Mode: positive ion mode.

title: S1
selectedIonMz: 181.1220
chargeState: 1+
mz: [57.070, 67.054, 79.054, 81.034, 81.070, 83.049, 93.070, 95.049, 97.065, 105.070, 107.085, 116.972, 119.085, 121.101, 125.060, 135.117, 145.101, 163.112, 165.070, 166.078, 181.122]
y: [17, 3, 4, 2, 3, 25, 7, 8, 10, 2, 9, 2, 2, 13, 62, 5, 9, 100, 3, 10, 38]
Ion formula C11H17O2+; adduct and structure open. Retention 451 s.
Annotated peaks: 57.070 = C4H9+ (C7H8O2 lost) | 83.049 = C5H7O+ (C6H10O lost) | 93.070 = C7H9+ (C4H8O2 lost) | 95.049 = C6H7O+ (C5H10O lost) | 97.065 = C6H9O+ (C5H8O lost) | 107.085 = C8H11+ (C3H6O2 lost) | 121.101 = C9H13+ (C2H4O2 lost) | 125.060 = C7H9O2+ (C4H8 lost) | 135.117 = C10H15+ (CH2O2 lost) | 163.112 = C11H15O+ (H2O lost) | 181.122 = C11H17O2+ (precursor)

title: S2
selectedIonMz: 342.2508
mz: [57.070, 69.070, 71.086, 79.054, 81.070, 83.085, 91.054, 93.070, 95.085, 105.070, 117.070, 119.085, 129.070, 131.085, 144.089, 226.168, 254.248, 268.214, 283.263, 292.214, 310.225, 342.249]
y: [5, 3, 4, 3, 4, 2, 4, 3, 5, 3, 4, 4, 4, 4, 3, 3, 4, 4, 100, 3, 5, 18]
Unassigned. Retention 436 s.

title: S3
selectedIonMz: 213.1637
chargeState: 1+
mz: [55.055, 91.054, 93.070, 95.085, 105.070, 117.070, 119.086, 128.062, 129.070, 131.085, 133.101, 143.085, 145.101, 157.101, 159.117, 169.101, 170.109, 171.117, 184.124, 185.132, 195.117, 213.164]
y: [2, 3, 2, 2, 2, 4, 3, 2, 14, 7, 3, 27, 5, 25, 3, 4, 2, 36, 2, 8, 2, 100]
Ion formula C16H21+; adduct and structure open. Retention 407 s.
Annotated peaks: 55.055 = C4H7+ (C12H14 lost) | 91.054 = C7H7+ (C9H14 lost) | 93.070 = C7H9+ (C9H12 lost) | 95.085 = C7H11+ (C9H10 lost) | 105.070 = C8H9+ (C8H12 lost) | 117.070 = C9H9+ (C7H12 lost) | 119.086 = C9H11+ (C7H10 lost) | 129.070 = C10H9+ (C6H12 lost) | 131.085 = C10H11+ (C6H10 lost) | 133.101 = C10H13+ (C6H8 lost) | 143.085 = C11H11+ (C5H10 lost) | 157.101 = C12H13+ (C4H8 lost) | 159.117 = C12H15+ (C4H6 lost) | 169.101 = C13H13+ (C3H8 lost) | 171.117 = C13H15+ (C3H6 lost) | 185.132 = C14H17+ (C2H4 lost) | 213.164 = C16H21+ (precursor)

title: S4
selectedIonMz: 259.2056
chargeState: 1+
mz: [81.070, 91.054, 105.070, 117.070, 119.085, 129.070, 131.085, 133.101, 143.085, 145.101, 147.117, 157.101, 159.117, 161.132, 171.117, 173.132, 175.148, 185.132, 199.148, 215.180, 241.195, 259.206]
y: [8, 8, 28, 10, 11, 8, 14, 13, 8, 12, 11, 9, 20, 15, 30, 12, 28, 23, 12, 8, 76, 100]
Ion formula C18H27O+; adduct and structure open. Likely class: Fatty Acyls. Retention 428 s.
Annotated peaks: 81.070 = C6H9+ (C12H18O lost) | 91.054 = C7H7+ (C11H20O lost) | 105.070 = C8H9+ (C10H18O lost) | 117.070 = C9H9+ (C9H18O lost) | 119.085 = C9H11+ (C9H16O lost) | 129.070 = C10H9+ (C8H18O lost) | 131.085 = C10H11+ (C8H16O lost) | 133.101 = C10H13+ (C8H14O lost) | 143.085 = C11H11+ (C7H16O lost) | 147.117 = C11H15+ (C7H12O lost) | 157.101 = C12H13+ (C6H14O lost) | 159.117 = C12H15+ (C6H12O lost) | 161.132 = C12H17+ (C6H10O lost) | 171.117 = C13H15+ (C5H12O lost) | 173.132 = C13H17+ (C5H10O lost) | 175.148 = C13H19+ (C5H8O lost) | 185.132 = C14H17+ (C4H10O lost) | 199.148 = C15H19+ (C3H8O lost) | 215.180 = C16H23+ (C2H4O lost) | 241.195 = C18H25+ (H2O lost) | 259.206 = C18H27O+ (precursor)

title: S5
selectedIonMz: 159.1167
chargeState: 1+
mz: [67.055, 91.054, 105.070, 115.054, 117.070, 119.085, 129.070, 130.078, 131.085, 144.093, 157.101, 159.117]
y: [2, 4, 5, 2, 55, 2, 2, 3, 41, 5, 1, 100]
Ion formula C12H15+; adduct and structure open. Retention 421 s.
Annotated peaks: 67.055 = C5H7+ (C7H8 lost) | 91.054 = C7H7+ (C5H8 lost) | 105.070 = C8H9+ (C4H6 lost) | 117.070 = C9H9+ (C3H6 lost) | 131.085 = C10H11+ (C2H4 lost) | 159.117 = C12H15+ (precursor)

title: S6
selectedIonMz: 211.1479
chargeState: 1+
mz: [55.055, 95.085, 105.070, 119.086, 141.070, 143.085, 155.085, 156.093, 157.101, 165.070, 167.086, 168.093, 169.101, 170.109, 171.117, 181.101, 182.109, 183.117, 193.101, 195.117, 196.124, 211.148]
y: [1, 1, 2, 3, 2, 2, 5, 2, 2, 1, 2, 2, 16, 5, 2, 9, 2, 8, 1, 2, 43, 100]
Ion formula C16H19+; adduct and structure open. Retention 452 s.
Annotated peaks: 105.070 = C8H9+ (C8H10 lost) | 119.086 = C9H11+ (C7H8 lost) | 141.070 = C11H9+ (C5H10 lost) | 143.085 = C11H11+ (C5H8 lost) | 155.085 = C12H11+ (C4H8 lost) | 157.101 = C12H13+ (C4H6 lost) | 167.086 = C13H11+ (C3H8 lost) | 169.101 = C13H13+ (C3H6 lost) | 170.109 = C13H14+• | 181.101 = C14H13+ (C2H6 lost) | 183.117 = C14H15+ (C2H4 lost) | 196.124 = C15H16+• | 211.148 = C16H19+ (precursor)

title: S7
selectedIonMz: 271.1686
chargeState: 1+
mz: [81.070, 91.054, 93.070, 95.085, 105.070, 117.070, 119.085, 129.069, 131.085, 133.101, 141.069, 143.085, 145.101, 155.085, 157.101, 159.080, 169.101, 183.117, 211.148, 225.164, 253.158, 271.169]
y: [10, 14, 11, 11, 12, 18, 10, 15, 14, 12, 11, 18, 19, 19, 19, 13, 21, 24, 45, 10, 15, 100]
Ion formula C18H23O2+; adduct and structure open. Retention 464 s.
Annotated peaks: 81.070 = C6H9+ (C12H14O2 lost) | 91.054 = C7H7+ (C11H16O2 lost) | 93.070 = C7H9+ (C11H14O2 lost) | 95.085 = C7H11+ (C11H12O2 lost) | 105.070 = C8H9+ (C10H14O2 lost) | 117.070 = C9H9+ (C9H14O2 lost) | 119.085 = C9H11+ (C9H12O2 lost) | 129.069 = C10H9+ (C8H14O2 lost) | 131.085 = C10H11+ (C8H12O2 lost) | 133.101 = C10H13+ (C8H10O2 lost) | 141.069 = C11H9+ (C7H14O2 lost) | 143.085 = C11H11+ (C7H12O2 lost) | 155.085 = C12H11+ (C6H12O2 lost) | 157.101 = C12H13+ (C6H10O2 lost) | 159.080 = C11H11O+ (C7H12O lost) | 169.101 = C13H13+ (C5H10O2 lost) | 183.117 = C14H15+ (C4H8O2 lost) | 211.148 = C16H19+ (C2H4O2 lost) | 225.164 = C17H21+ (CH2O2 lost) | 253.158 = C18H21O+ (H2O lost) | 271.169 = C18H23O2+ (precursor)

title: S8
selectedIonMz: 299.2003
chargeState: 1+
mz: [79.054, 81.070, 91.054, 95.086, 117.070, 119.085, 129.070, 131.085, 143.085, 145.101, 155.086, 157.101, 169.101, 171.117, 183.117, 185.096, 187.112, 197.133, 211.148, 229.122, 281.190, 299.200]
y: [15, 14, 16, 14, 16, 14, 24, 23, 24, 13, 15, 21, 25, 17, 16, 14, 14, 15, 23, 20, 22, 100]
Ion formula C20H27O2+; adduct and structure open. Retention 481 s.
Annotated peaks: 79.054 = C6H7+ | 81.070 = C6H9+ | 91.054 = C7H7+ | 95.086 = C7H11+ | 117.070 = C9H9+ (C11H18O2 lost) | 119.085 = C9H11+ (C11H16O2 lost) | 129.070 = C10H9+ (C10H18O2 lost) | 131.085 = C10H11+ (C10H16O2 lost) | 143.085 = C11H11+ (C9H16O2 lost) | 155.086 = C12H11+ (C8H16O2 lost) | 157.101 = C12H13+ (C8H14O2 lost) | 169.101 = C13H13+ (C7H14O2 lost) | 171.117 = C13H15+ (C7H12O2 lost) | 183.117 = C14H15+ (C6H12O2 lost) | 185.096 = C13H13O+ (C7H14O lost) | 187.112 = C13H15O+ (C7H12O lost) | 197.133 = C15H17+ (C5H10O2 lost) | 211.148 = C16H19+ (C4H8O2 lost) | 229.122 = C15H17O2+ (C5H10 lost) | 281.190 = C20H25O+ (H2O lost) | 299.200 = C20H27O2+ (precursor)

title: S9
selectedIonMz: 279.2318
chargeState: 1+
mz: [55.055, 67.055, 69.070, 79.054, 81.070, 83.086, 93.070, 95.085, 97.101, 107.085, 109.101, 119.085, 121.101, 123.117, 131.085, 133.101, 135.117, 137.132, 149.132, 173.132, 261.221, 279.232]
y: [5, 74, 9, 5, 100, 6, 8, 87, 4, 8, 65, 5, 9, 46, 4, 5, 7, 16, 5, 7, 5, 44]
Ion formula C18H31O2+; adduct and structure open. Likely class: Fatty Acyls. Retention 450 s.
Annotated peaks: 55.055 = C4H7+ | 67.055 = C5H7+ | 69.070 = C5H9+ | 79.054 = C6H7+ | 81.070 = C6H9+ (C12H22O2 lost) | 83.086 = C6H11+ (C12H20O2 lost) | 93.070 = C7H9+ (C11H22O2 lost) | 95.085 = C7H11+ (C11H20O2 lost) | 97.101 = C7H13+ (C11H18O2 lost) | 107.085 = C8H11+ (C10H20O2 lost) | 109.101 = C8H13+ (C10H18O2 lost) | 119.085 = C9H11+ (C9H20O2 lost) | 121.101 = C9H13+ (C9H18O2 lost) | 123.117 = C9H15+ (C9H16O2 lost) | 131.085 = C10H11+ (C8H20O2 lost) | 133.101 = C10H13+ (C8H18O2 lost) | 135.117 = C10H15+ (C8H16O2 lost) | 137.132 = C10H17+ (C8H14O2 lost) | 149.132 = C11H17+ (C7H14O2 lost) | 261.221 = C18H29O+ (H2O lost) | 279.232 = C18H31O2+ (precursor)

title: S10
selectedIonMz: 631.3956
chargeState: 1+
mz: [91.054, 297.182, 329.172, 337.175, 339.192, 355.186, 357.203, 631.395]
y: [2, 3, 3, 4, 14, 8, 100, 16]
Not annotated. Retention 479 s.

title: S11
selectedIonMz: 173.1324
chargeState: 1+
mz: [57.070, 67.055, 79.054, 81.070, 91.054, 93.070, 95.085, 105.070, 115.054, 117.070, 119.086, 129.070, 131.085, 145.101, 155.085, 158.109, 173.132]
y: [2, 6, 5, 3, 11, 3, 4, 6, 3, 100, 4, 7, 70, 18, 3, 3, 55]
Ion formula C13H17+; adduct and structure open. Retention 462 s.
Annotated peaks: 67.055 = C5H7+ (C8H10 lost) | 79.054 = C6H7+ (C7H10 lost) | 91.054 = C7H7+ (C6H10 lost) | 105.070 = C8H9+ (C5H8 lost) | 117.070 = C9H9+ (C4H8 lost) | 119.086 = C9H11+ (C4H6 lost) | 129.070 = C10H9+ (C3H8 lost) | 131.085 = C10H11+ (C3H6 lost) | 173.132 = C13H17+ (precursor)

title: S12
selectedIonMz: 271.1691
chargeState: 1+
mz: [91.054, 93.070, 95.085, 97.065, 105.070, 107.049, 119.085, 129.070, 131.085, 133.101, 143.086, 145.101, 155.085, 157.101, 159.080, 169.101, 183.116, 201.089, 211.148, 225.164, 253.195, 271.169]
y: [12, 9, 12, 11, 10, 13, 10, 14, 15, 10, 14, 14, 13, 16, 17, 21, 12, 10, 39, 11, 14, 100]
Ion formula C18H23O2+; adduct and structure open. Retention 501 s.
Annotated peaks: 91.054 = C7H7+ (C11H16O2 lost) | 93.070 = C7H9+ (C11H14O2 lost) | 95.085 = C7H11+ (C11H12O2 lost) | 97.065 = C6H9O+ (C12H14O lost) | 105.070 = C8H9+ (C10H14O2 lost) | 107.049 = C7H7O+ (C11H16O lost) | 119.085 = C9H11+ (C9H12O2 lost) | 129.070 = C10H9+ (C8H14O2 lost) | 131.085 = C10H11+ (C8H12O2 lost) | 133.101 = C10H13+ (C8H10O2 lost) | 143.086 = C11H11+ (C7H12O2 lost) | 155.085 = C12H11+ (C6H12O2 lost) | 157.101 = C12H13+ (C6H10O2 lost) | 159.080 = C11H11O+ (C7H12O lost) | 169.101 = C13H13+ (C5H10O2 lost) | 183.116 = C14H15+ (C4H8O2 lost) | 211.148 = C16H19+ (C2H4O2 lost) | 225.164 = C17H21+ (CH2O2 lost) | 271.169 = C18H23O2+ (precursor)

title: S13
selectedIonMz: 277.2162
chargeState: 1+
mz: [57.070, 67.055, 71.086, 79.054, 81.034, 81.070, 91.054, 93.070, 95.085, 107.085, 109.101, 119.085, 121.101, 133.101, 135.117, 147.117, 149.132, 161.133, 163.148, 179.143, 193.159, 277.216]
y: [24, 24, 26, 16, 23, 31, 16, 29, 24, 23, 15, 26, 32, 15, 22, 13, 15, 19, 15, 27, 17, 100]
Ion formula C18H29O2+; adduct and structure open. May be an in-source fragment. Retention 474 s.
Annotated peaks: 57.070 = C4H9+ | 67.055 = C5H7+ | 71.086 = C5H11+ | 79.054 = C6H7+ (C12H22O2 lost) | 81.034 = C5H5O+ (C13H24O lost) | 81.070 = C6H9+ (C12H20O2 lost) | 91.054 = C7H7+ (C11H22O2 lost) | 93.070 = C7H9+ (C11H20O2 lost) | 95.085 = C7H11+ (C11H18O2 lost) | 107.085 = C8H11+ (C10H18O2 lost) | 109.101 = C8H13+ (C10H16O2 lost) | 119.085 = C9H11+ (C9H18O2 lost) | 121.101 = C9H13+ (C9H16O2 lost) | 133.101 = C10H13+ (C8H16O2 lost) | 135.117 = C10H15+ (C8H14O2 lost) | 147.117 = C11H15+ (C7H14O2 lost) | 149.132 = C11H17+ (C7H12O2 lost) | 161.133 = C12H17+ (C6H12O2 lost) | 163.148 = C12H19+ (C6H10O2 lost) | 179.143 = C12H19O+ (C6H10O lost) | 193.159 = C13H21O+ (C5H8O lost) | 277.216 = C18H29O2+ (precursor)

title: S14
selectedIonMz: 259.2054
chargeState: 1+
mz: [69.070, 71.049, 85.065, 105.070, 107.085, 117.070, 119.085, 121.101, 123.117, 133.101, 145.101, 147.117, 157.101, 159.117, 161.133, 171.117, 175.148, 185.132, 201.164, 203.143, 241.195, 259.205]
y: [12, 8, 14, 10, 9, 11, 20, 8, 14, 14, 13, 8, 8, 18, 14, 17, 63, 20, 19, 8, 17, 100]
Ion formula C18H27O+; adduct and structure open. Likely class: Prenol lipids. Retention 458 s.
Annotated peaks: 69.070 = C5H9+ (C13H18O lost) | 71.049 = C4H7O+ (C14H20 lost) | 85.065 = C5H9O+ (C13H18 lost) | 105.070 = C8H9+ (C10H18O lost) | 107.085 = C8H11+ (C10H16O lost) | 117.070 = C9H9+ (C9H18O lost) | 119.085 = C9H11+ (C9H16O lost) | 121.101 = C9H13+ (C9H14O lost) | 123.117 = C9H15+ (C9H12O lost) | 133.101 = C10H13+ (C8H14O lost) | 147.117 = C11H15+ (C7H12O lost) | 157.101 = C12H13+ (C6H14O lost) | 159.117 = C12H15+ (C6H12O lost) | 161.133 = C12H17+ (C6H10O lost) | 171.117 = C13H15+ (C5H12O lost) | 175.148 = C13H19+ (C5H8O lost) | 185.132 = C14H17+ (C4H10O lost) | 201.164 = C15H21+ (C3H6O lost) | 203.143 = C14H19O+ (C4H8 lost) | 241.195 = C18H25+ (H2O lost) | 259.205 = C18H27O+ (precursor)

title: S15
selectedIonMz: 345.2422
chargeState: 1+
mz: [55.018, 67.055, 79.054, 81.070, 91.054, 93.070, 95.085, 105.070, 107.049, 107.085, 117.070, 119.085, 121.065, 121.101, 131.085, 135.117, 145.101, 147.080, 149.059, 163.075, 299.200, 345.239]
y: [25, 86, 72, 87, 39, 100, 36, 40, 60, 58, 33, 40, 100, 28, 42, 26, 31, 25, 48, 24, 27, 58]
No confident match or formula. Retention 457 s.

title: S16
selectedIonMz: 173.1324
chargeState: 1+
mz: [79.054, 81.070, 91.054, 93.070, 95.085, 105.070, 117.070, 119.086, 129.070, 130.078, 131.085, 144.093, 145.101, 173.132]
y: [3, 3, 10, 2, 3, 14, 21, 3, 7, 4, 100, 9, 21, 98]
Ion formula C13H17+; adduct and structure open. Retention 415 s.
Annotated peaks: 91.054 = C7H7+ (C6H10 lost) | 105.070 = C8H9+ (C5H8 lost) | 117.070 = C9H9+ (C4H8 lost) | 129.070 = C10H9+ (C3H8 lost) | 131.085 = C10H11+ (C3H6 lost) | 173.132 = C13H17+ (precursor)

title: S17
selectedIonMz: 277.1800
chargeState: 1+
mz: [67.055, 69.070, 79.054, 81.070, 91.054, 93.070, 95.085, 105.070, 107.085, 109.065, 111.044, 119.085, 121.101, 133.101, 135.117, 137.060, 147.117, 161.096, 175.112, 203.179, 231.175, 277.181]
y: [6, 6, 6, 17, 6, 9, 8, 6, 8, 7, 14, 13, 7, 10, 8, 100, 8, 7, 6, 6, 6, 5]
Ion formula C17H25O3+; adduct and structure open. Retention 411 s.
Annotated peaks: 67.055 = C5H7+ | 69.070 = C5H9+ | 79.054 = C6H7+ (C11H18O3 lost) | 81.070 = C6H9+ (C11H16O3 lost) | 91.054 = C7H7+ (C10H18O3 lost) | 93.070 = C7H9+ (C10H16O3 lost) | 95.085 = C7H11+ (C10H14O3 lost) | 105.070 = C8H9+ (C9H16O3 lost) | 107.085 = C8H11+ (C9H14O3 lost) | 109.065 = C7H9O+ (C10H16O2 lost) | 111.044 = C6H7O2+ (C11H18O lost) | 119.085 = C9H11+ (C8H14O3 lost) | 121.101 = C9H13+ (C8H12O3 lost) | 133.101 = C10H13+ (C7H12O3 lost) | 135.117 = C10H15+ (C7H10O3 lost) | 137.060 = C8H9O2+ (C9H16O lost) | 147.117 = C11H15+ (C6H10O3 lost) | 161.096 = C11H13O+ (C6H12O2 lost) | 175.112 = C12H15O+ (C5H10O2 lost) | 203.179 = C15H23+ (C2H2O3 lost) | 231.175 = C16H23O+ (CH2O2 lost) | 277.181 = C17H25O3+ (precursor)

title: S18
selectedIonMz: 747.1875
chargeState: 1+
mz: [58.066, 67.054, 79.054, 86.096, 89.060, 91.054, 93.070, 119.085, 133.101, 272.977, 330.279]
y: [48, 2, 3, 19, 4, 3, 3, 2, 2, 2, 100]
No annotation. Retention 412 s.

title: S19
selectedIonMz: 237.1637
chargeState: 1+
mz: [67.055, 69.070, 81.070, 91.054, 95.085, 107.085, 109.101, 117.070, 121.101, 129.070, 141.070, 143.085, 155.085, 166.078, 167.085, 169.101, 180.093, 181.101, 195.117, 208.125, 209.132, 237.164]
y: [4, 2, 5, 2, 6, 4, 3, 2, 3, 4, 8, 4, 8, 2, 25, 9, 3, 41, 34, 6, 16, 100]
Ion formula C18H21+; adduct and structure open. Retention 429 s.
Annotated peaks: 67.055 = C5H7+ (C13H14 lost) | 69.070 = C5H9+ (C13H12 lost) | 81.070 = C6H9+ (C12H12 lost) | 91.054 = C7H7+ (C11H14 lost) | 95.085 = C7H11+ (C11H10 lost) | 107.085 = C8H11+ (C10H10 lost) | 109.101 = C8H13+ (C10H8 lost) | 117.070 = C9H9+ (C9H12 lost) | 121.101 = C9H13+ (C9H8 lost) | 129.070 = C10H9+ (C8H12 lost) | 141.070 = C11H9+ (C7H12 lost) | 143.085 = C11H11+ (C7H10 lost) | 155.085 = C12H11+ (C6H10 lost) | 167.085 = C13H11+ (C5H10 lost) | 169.101 = C13H13+ (C5H8 lost) | 181.101 = C14H13+ (C4H8 lost) | 195.117 = C15H15+ (C3H6 lost) | 208.125 = C16H16+• | 209.132 = C16H17+ (C2H4 lost) | 237.164 = C18H21+ (precursor)

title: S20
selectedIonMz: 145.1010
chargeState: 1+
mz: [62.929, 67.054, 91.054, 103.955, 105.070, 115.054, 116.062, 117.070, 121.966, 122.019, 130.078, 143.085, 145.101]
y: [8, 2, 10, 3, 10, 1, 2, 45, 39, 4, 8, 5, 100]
Ion formula C11H13+; adduct and structure open. Retention 442 s.
Annotated peaks: 91.054 = C7H7+ (C4H6 lost) | 105.070 = C8H9+ (C3H4 lost) | 117.070 = C9H9+ (C2H4 lost) | 130.078 = C10H10+•

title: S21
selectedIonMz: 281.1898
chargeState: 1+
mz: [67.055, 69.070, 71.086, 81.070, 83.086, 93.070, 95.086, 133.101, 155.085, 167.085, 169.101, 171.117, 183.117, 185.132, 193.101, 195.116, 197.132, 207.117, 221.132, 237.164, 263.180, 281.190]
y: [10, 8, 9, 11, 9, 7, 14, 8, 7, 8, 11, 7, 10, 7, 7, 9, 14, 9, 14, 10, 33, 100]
Ion formula C20H25O+; adduct and structure open. Retention 411 s.
Annotated peaks: 67.055 = C5H7+ | 69.070 = C5H9+ | 71.086 = C5H11+ | 81.070 = C6H9+ | 83.086 = C6H11+ (C14H14O lost) | 93.070 = C7H9+ (C13H16O lost) | 95.086 = C7H11+ (C13H14O lost) | 133.101 = C10H13+ (C10H12O lost) | 155.085 = C12H11+ (C8H14O lost) | 167.085 = C13H11+ (C7H14O lost) | 169.101 = C13H13+ (C7H12O lost) | 171.117 = C13H15+ (C7H10O lost) | 183.117 = C14H15+ (C6H10O lost) | 185.132 = C14H17+ (C6H8O lost) | 193.101 = C15H13+ (C5H12O lost) | 195.116 = C15H15+ (C5H10O lost) | 197.132 = C15H17+ (C5H8O lost) | 207.117 = C16H15+ (C4H10O lost) | 221.132 = C17H17+ (C3H8O lost) | 237.164 = C18H21+ (C2H4O lost) | 263.180 = C20H23+ (H2O lost) | 281.190 = C20H25O+ (precursor)

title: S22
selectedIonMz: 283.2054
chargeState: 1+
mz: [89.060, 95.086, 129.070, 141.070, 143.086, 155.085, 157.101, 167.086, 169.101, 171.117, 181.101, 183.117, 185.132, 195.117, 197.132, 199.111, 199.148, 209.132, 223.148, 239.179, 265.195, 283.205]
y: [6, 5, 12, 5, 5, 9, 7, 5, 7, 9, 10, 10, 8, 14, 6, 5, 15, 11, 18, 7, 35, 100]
Ion formula C20H27O+; adduct and structure open. Retention 445 s.
Annotated peaks: 95.086 = C7H11+ (C13H16O lost) | 129.070 = C10H9+ (C10H18O lost) | 141.070 = C11H9+ (C9H18O lost) | 143.086 = C11H11+ (C9H16O lost) | 155.085 = C12H11+ (C8H16O lost) | 157.101 = C12H13+ (C8H14O lost) | 167.086 = C13H11+ (C7H16O lost) | 169.101 = C13H13+ (C7H14O lost) | 171.117 = C13H15+ (C7H12O lost) | 181.101 = C14H13+ (C6H14O lost) | 183.117 = C14H15+ (C6H12O lost) | 185.132 = C14H17+ (C6H10O lost) | 195.117 = C15H15+ (C5H12O lost) | 197.132 = C15H17+ (C5H10O lost) | 199.111 = C14H15O+ (C6H12 lost) | 199.148 = C15H19+ (C5H8O lost) | 209.132 = C16H17+ (C4H10O lost) | 223.148 = C17H19+ (C3H8O lost) | 239.179 = C18H23+ (C2H4O lost) | 265.195 = C20H25+ (H2O lost) | 283.205 = C20H27O+ (precursor)

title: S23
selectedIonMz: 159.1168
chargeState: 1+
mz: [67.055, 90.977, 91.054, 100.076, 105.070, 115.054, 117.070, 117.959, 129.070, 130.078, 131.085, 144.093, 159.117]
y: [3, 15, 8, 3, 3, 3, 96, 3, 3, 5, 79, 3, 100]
Ion formula C12H15+; adduct and structure open. Retention 459 s.
Annotated peaks: 91.054 = C7H7+ (C5H8 lost) | 117.070 = C9H9+ (C3H6 lost) | 131.085 = C10H11+ (C2H4 lost) | 159.117 = C12H15+ (precursor)

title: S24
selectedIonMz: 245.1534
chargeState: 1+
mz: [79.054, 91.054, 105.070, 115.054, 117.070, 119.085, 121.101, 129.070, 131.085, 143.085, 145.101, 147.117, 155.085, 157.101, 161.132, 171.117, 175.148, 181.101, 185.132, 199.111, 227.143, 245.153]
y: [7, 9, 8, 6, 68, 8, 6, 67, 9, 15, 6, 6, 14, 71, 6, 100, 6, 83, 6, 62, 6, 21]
Ion formula C16H21O2+; adduct and structure open. Retention 457 s.
Annotated peaks: 79.054 = C6H7+ (C10H14O2 lost) | 91.054 = C7H7+ (C9H14O2 lost) | 105.070 = C8H9+ (C8H12O2 lost) | 115.054 = C9H7+ (C7H14O2 lost) | 117.070 = C9H9+ (C7H12O2 lost) | 119.085 = C9H11+ (C7H10O2 lost) | 121.101 = C9H13+ (C7H8O2 lost) | 129.070 = C10H9+ (C6H12O2 lost) | 131.085 = C10H11+ (C6H10O2 lost) | 143.085 = C11H11+ (C5H10O2 lost) | 147.117 = C11H15+ (C5H6O2 lost) | 155.085 = C12H11+ (C4H10O2 lost) | 157.101 = C12H13+ (C4H8O2 lost) | 161.132 = C12H17+ (C4H4O2 lost) | 171.117 = C13H15+ (C3H6O2 lost) | 175.148 = C13H19+ (C3H2O2 lost) | 181.101 = C14H13+ (C2H8O2 lost) | 185.132 = C14H17+ (C2H4O2 lost) | 199.111 = C14H15O+ (C2H6O lost) | 227.143 = C16H19O+ (H2O lost) | 245.153 = C16H21O2+ (precursor)

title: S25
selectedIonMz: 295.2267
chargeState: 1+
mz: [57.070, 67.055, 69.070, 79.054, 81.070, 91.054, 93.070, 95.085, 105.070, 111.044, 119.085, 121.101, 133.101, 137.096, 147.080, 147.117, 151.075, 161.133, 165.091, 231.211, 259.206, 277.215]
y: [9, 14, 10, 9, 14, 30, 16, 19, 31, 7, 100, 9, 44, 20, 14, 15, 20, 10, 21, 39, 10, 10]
Ion formula C18H31O3+; adduct and structure open. Retention 415 s.
Annotated peaks: 57.070 = C4H9+ | 67.055 = C5H7+ | 69.070 = C5H9+ | 79.054 = C6H7+ | 81.070 = C6H9+ | 91.054 = C7H7+ | 93.070 = C7H9+ | 95.085 = C7H11+ | 105.070 = C8H9+ (C10H22O3 lost) | 111.044 = C6H7O2+ (C12H24O lost) | 119.085 = C9H11+ (C9H20O3 lost) | 121.101 = C9H13+ (C9H18O3 lost) | 133.101 = C10H13+ (C8H18O3 lost) | 137.096 = C9H13O+ (C9H18O2 lost) | 147.080 = C10H11O+ (C8H20O2 lost) | 147.117 = C11H15+ (C7H16O3 lost) | 151.075 = C9H11O2+ (C9H20O lost) | 161.133 = C12H17+ (C6H14O3 lost) | 165.091 = C10H13O2+ (C8H18O lost) | 231.211 = C17H27+ (CH2O2 + H2O lost) | 259.206 = C18H27O+ (2 H2O lost)

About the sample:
Source given for the study: environmental samples
Instrument: Q Exactive
Study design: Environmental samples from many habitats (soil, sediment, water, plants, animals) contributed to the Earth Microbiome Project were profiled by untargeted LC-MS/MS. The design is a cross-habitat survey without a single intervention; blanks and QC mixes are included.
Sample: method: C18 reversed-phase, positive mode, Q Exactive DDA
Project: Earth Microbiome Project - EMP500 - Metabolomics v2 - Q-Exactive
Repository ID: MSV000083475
